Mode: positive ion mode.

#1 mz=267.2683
81.0705 [642] [C6H9+ loss of C12H26O]
83.0861 [352] [C6H11+ loss of C12H24O]
85.1017 [516] [C6H13+ loss of C12H22O]
89.0603 [178]
95.0860 [999] [C7H11+ loss of C11H24O]
97.1016 [388] [C7H13+ loss of C11H22O]
98.9846 [923]
109.1016 [528] [C8H13+ loss of C10H22O]
110.0725 [131]
123.1183 [171]
185.0031 [116]
195.1228 [216]
223.1205 [111]
226.1116 [105]
Annotation: Ion formula C18H35O+; adduct and structure open. (p = 1.00). RT = 364 s

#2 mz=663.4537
327.0773 [211]
328.0816 [42]
383.1403 [451] [C22H24O4P+]
384.1435 [102]
439.2032 [642] [C26H32O4P+]
440.2067 [197]
495.2655 [999] [C30H40O4P+ loss of C12H24]
496.2691 [367]
497.2718 [43]
551.3279 [470] [C34H48O4P+ loss of C8H16]
552.3320 [237]
607.3911 [325] [C38H56O4P+ loss of C4H8]
608.3932 [170]
663.4501 [104] [C42H64O4P+ precursor]
Annotation: Putatively Tris(2,4-di-tert-butylphenyl)phosphate (C42H63O4P, [M+H]+): CC(C)(C)c1ccc(OP(=O)(Oc2ccc(C(C)(C)C)cc2C(C)(C)C)Oc2ccc(C(C)(C)C)cc2C(C)(C)C)c(C(C)(C)C)c1. (Organic acids and derivatives > Organic phosphoric acids and derivatives). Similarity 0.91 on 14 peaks. RT = 364 s

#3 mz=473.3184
249.0675 [264] [C13H14O3P+]
250.0745 [49]
305.1299 [472] [C17H22O3P+ loss of C12H24]
306.1333 [110]
361.1924 [999] [C21H30O3P+ loss of C8H16]
362.1959 [317]
417.2547 [356] [C25H38O3P+ loss of C4H8]
418.2595 [118]
Annotation: Ion C29H46O3P+, likely [M+H]+ of C29H45O3P; structure open. Class: Benzene and substituted derivatives. (p = 0.94). RT = 365 s.
Possible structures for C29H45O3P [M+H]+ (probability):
  CC(C)(C)c1ccc(OP(C)(=O)Oc2ccc(C(C)(C)C)cc2C(C)(C)C)c(C(C)(C)C)c1, p=0.25
  bis(2,4-ditert-butylphenyl) methyl phosphite, COP(Oc1ccc(C(C)(C)C)cc1C(C)(C)C)Oc1ccc(C(C)(C)C)cc1C(C)(C)C, p=0.14
  Cc1cc(C(C)(C)C)c(OP(O)Oc2ccc(C(C)(C)C)cc2C(C)(C)C)c(C(C)(C)C)c1, p=0.11
  other, p=0.50

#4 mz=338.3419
81.0706 [283] [C6H9+]
83.0862 [472] [C6H11+]
95.0860 [378] [C7H11+]
97.1016 [517] [C7H13+]
100.0771 [171]
109.1013 [284] [C8H13+]
111.1183 [176]
121.1013 [249] [C9H13+]
135.1171 [282] [C10H15+]
149.1341 [191]
298.3148 [200]
303.3051 [286] [C22H39+ loss of H2O + NH3]
321.3144 [340]
338.3417 [999] [C22H44NO+ precursor]
Annotation: Ion formula C22H44NO+; adduct and structure open. Class: Fatty Acyls. (p = 1.00). RT = 372 s

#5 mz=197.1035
85.0766 [329] [C4H9N2+ loss of C4H4N2O2]
97.0766 [236] [C5H9N2+ loss of C3H4N2O2]
110.0716 [999] [C5H8N3+ loss of C3H5NO2]
111.0919 [341] [C6H11N2+ loss of C2H2N2O2]
112.0874 [583] [C5H10N3+ loss of C3H3NO2]
113.0826 [282] [C4H9N4+ loss of C4H4O2]
137.0820 [433] [C6H9N4+ loss of C2H4O2]
138.1042 [288]
151.0978 [854] [C7H11N4+ loss of CH2O2]
153.1134 [295] [C7H13N4+ loss of CO2]
155.0927 [564] [C6H11N4O+ loss of C2H2O]
158.0594 [232]
179.0927 [618] [C8H11N4O+ loss of H2O]
197.1061 [247] [C8H13N4O2+ precursor]
Annotation: Ion C8H13N4O2+, likely [M+H]+ of C8H12N4O2; structure open. (p = 0.84). RT = 381 s.
Possible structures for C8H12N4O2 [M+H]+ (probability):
  2-acetamido-3-(1H-imidazol-5-yl)propanamide, CC(=O)NC(Cc1cnc[nH]1)C(N)=O, p=0.09
  N-acetyl-2-amino-3-(1H-imidazol-5-yl)propanamide, CC(=O)NC(=O)C(N)Cc1cnc[nH]1, p=0.06
  CC(=N)NC(Cc1cnc[nH]1)C(=O)O (in silico), p=0.03
  other, p=0.82

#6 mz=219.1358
95.0607 [366] [C5H7N2+ loss of C5H8N4]
109.0764 [345] [C6H9N2+ loss of C4H6N4]
110.0716 [747] [C5H8N3+ loss of C5H7N3]
111.0921 [346] [C6H11N2+ loss of C4H4N4]
112.0872 [783] [C5H10N3+ loss of C5H5N3]
136.0869 [759] [C7H10N3+ loss of C3H5N3]
137.0822 [999] [C6H9N4+ loss of C4H6N2]
138.1028 [373] [C7H12N3+ loss of C3H3N3]
161.0821 [419] [C8H9N4+ loss of C2H6N2]
177.1132 [627]
178.1083 [842] [C8H12N5+ loss of C2H3N]
179.0926 [897]
202.1087 [404] [C10H12N5+ loss of NH3]
219.1359 [881] [C10H15N6+ precursor]
Annotation: Ion formula C10H15N6+; adduct and structure open. (p = 0.97). RT = 394 s

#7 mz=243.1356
120.0570 [124]
122.0728 [114]
134.0730 [106]
135.0683 [100]
161.0821 [818] [C8H9N4+ loss of C4H6N2]
162.0896 [99]
163.0981 [145] [C8H11N4+ loss of C4H4N2]
179.0923 [232]
180.1768 [109]
202.1087 [999] [C10H12N5+ loss of C2H3N]
203.1143 [95]
220.1191 [469]
226.1803 [428]
243.1361 [398] [C12H15N6+ precursor]
Annotation: Ion formula C12H15N6+; adduct and structure open. Another ion of the same compound would help confirm this. (p = 0.97). RT = 402 s

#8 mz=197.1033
83.0610 [264] [C4H7N2+ loss of C4H6N2O2]
85.0766 [261] [C4H9N2+ loss of C4H4N2O2]
97.0766 [246] [C5H9N2+ loss of C3H4N2O2]
110.0716 [999] [C5H8N3+ loss of C3H5NO2]
111.0921 [269] [C6H11N2+ loss of C2H2N2O2]
112.0872 [542] [C5H10N3+ loss of C3H3NO2]
113.0828 [286] [C4H9N4+ loss of C4H4O2]
137.0822 [466] [C6H9N4+ loss of C2H4O2]
138.1022 [315] [C7H12N3+ loss of CHNO2]
151.0977 [919] [C7H11N4+ loss of CH2O2]
153.1154 [252]
155.0926 [426] [C6H11N4O+ loss of C2H2O]
179.0928 [586] [C8H11N4O+ loss of H2O]
197.1060 [219] [C8H13N4O2+ precursor]
Annotation: Ion C8H13N4O2+, likely [M+H]+ of C8H12N4O2; structure open. (p = 0.84). RT = 403 s.
Possible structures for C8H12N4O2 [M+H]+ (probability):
  2-acetamido-3-(1H-imidazol-5-yl)propanamide, CC(=O)NC(Cc1cnc[nH]1)C(N)=O, p=0.09
  N-acetyl-2-amino-3-(1H-imidazol-5-yl)propanamide, CC(=O)NC(=O)C(N)Cc1cnc[nH]1, p=0.06
  CC(=N)NC(Cc1cnc[nH]1)C(=O)O (in silico), p=0.03
  other, p=0.82

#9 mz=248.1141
109.0775 [89]
110.0727 [104]
112.0883 [101]
124.0871 [377] [C6H10N3+ loss of C5H4N2O2]
136.0886 [92]
137.0821 [581] [C6H9N4+ loss of C5H5NO2]
161.0822 [999] [C8H9N4+ loss of C3H5NO2]
162.0878 [104]
165.0793 [110] [C9H11NO2+•]
179.0926 [806] [C8H11N4O+ loss of C3H3NO]
180.0979 [92]
202.1115 [112]
207.0909 [93]
220.1192 [275] [C10H14N5O+ loss of CO]
Annotation: Tentative composition C11H14N5O2+. (p = 0.61). RT = 422 s

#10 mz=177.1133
82.0531 [151]
95.0609 [389] [C5H7N2+ loss of C4H6N2]
109.0766 [108] [C6H9N2+ loss of C3H4N2]
110.0716 [333] [C5H8N3+ loss of C4H5N]
119.0492 [122]
120.0559 [99] [C6H6N3+ loss of C3H7N]
122.0715 [118] [C6H8N3+ loss of C3H5N]
134.0714 [251] [C7H8N3+ loss of C2H5N]
135.0667 [114] [C6H7N4+ loss of C3H6]
135.0791 [406] [C7H9N3+•]
136.0873 [551] [C7H10N3+ loss of C2H3N]
137.0822 [999] [C6H9N4+ loss of C3H4]
161.0821 [135] [C8H9N4+ loss of CH4]
177.1134 [485] [C9H13N4+ precursor]
Annotation: Ion formula C9H13N4+; adduct and structure open. (p = 0.99). RT = 425 s

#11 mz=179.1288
95.0609 [238] [C5H7N2+ loss of C4H8N2]
97.0765 [110] [C5H9N2+ loss of C4H6N2]
110.0716 [173] [C5H8N3+ loss of C4H7N]
111.0919 [93] [C6H11N2+ loss of C3H4N2]
112.0874 [120] [C5H10N3+ loss of C4H5N]
116.9722 [103]
119.0494 [93]
122.0715 [103] [C6H8N3+ loss of C3H7N]
136.0869 [178] [C7H10N3+ loss of C2H5N]
137.0822 [999] [C6H9N4+ loss of C3H6]
138.1023 [206] [C7H12N3+ loss of C2H3N]
139.0978 [120] [C6H11N4+ loss of C3H4]
162.1025 [89] [C9H12N3+ loss of NH3]
179.1287 [285] [C9H15N4+ precursor]
Annotation: Ion formula C9H15N4+; adduct and structure open. (p = 0.99). RT = 430 s

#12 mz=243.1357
107.9671 [284]
110.0716 [140] [C5H8N3+ loss of C7H7N3]
122.0729 [117]
134.0725 [120] [C7H8N3+ loss of C5H7N3]
135.0681 [115]
136.0874 [136] [C7H10N3+ loss of C5H5N3]
161.0822 [901] [C8H9N4+ loss of C4H6N2]
163.0999 [123]
179.0950 [186]
202.1087 [999] [C10H12N5+ loss of C2H3N]
203.1160 [109]
220.1193 [417]
226.1802 [248]
243.1371 [419] [C12H15N6+ precursor]
Annotation: Ion formula C12H15N6+; adduct and structure open. Another ion of the same compound would help confirm this. (p = 0.97). RT = 432 s

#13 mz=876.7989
81.0706 [475] [C6H9+]
83.0867 [421] [C6H11+]
95.0858 [653] [C7H11+]
97.1021 [152] [C7H13+]
99.0817 [288]
109.1023 [157] [C8H13+]
117.0913 [731] [C6H13O2+]
123.1182 [159]
135.1183 [136]
175.1346 [167]
577.5207 [999] [C37H69O4+]
578.5230 [526]
603.5336 [504]
604.5436 [229] [C39H72O4+•]
Annotation: [M+NH4]+ of TG 52:2, C55H102O6 (rule-based lipid annotation). RT = 450 s

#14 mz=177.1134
82.0531 [141]
95.0609 [372] [C5H7N2+ loss of C4H6N2]
97.0766 [88] [C5H9N2+ loss of C4H4N2]
109.0766 [113] [C6H9N2+ loss of C3H4N2]
110.0716 [410] [C5H8N3+ loss of C4H5N]
120.0559 [97] [C6H6N3+ loss of C3H7N]
122.0715 [117] [C6H8N3+ loss of C3H5N]
134.0713 [242] [C7H8N3+ loss of C2H5N]
135.0671 [115] [C6H7N4+ loss of C3H6]
135.0795 [342] [C7H9N3+•]
136.0873 [622] [C7H10N3+ loss of C2H3N]
137.0822 [999] [C6H9N4+ loss of C3H4]
161.0820 [142] [C8H9N4+ loss of CH4]
177.1133 [520] [C9H13N4+ precursor]
Annotation: Ion formula C9H13N4+; adduct and structure open. (p = 0.99). RT = 460 s

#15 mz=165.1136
83.0610 [285] [C4H7N2+ loss of C4H6N2]
84.9603 [170]
107.0607 [598] [C6H7N2+ loss of C2H6N2]
115.9643 [152]
116.9722 [55]
124.0871 [999] [C6H10N3+ loss of C2H3N]
125.0712 [70]
125.0823 [112] [C5H9N4+ loss of C3H4]
125.0906 [46]
133.9747 [48]
142.9668 [60]
148.0869 [881] [C8H10N3+ loss of NH3]
149.0913 [84]
165.1135 [721] [C8H13N4+ precursor]
Annotation: Ion formula C8H13N4+; adduct and structure open. (p = 1.00). RT = 467 s

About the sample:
Source given for the study: environmental samples
MS platform: Q Exactive
Study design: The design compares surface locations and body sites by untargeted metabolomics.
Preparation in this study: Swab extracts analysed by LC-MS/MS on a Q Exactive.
Material: car surface swab
Area: Driver
Title: MS Human habitat Group 3
